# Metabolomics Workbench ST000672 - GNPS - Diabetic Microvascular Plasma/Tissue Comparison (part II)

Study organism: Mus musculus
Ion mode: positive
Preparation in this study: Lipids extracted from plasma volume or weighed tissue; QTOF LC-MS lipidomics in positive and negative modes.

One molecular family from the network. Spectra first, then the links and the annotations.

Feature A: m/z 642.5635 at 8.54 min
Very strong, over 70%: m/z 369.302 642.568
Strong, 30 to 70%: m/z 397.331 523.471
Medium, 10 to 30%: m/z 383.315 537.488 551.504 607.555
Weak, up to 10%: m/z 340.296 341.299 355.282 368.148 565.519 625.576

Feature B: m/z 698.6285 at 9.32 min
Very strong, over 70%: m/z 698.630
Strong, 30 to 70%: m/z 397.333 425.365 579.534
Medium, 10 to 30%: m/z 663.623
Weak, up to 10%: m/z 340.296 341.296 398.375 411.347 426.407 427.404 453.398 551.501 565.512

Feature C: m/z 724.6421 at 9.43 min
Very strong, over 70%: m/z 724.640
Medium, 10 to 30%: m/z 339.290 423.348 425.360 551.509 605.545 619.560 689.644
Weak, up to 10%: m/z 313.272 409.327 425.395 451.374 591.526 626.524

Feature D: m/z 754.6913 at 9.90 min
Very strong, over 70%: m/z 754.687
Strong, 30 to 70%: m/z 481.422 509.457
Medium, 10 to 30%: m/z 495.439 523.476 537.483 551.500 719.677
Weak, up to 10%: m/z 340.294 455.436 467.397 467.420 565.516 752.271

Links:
D - A: 112.128 (+C8H16)
B - A: 56.065 (+C4H8)
C - B: 26.014 (+C2H2)

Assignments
A: Peaks explained: 523.471 C33H63O4+, 369.302 C22H41O4+. C38H76NO6+; most likely C38H72O6 as [M+NH4]+. No structure assigned. Class: Glycerolipids. Estimated probability 0.90.
D: Ion formula C46H92NO6+; adduct and structure open.
B: Level 3: TG 39:0 | C42H80O6 | [M+NH4]+.
C: Assigned ions: 425.360 C26H49O4+, 423.348 C26H47O4+, 339.290 C21H39O3+. [M+NH4]+ of TG 41:1, C44H82O6 (rule-based lipid annotation).
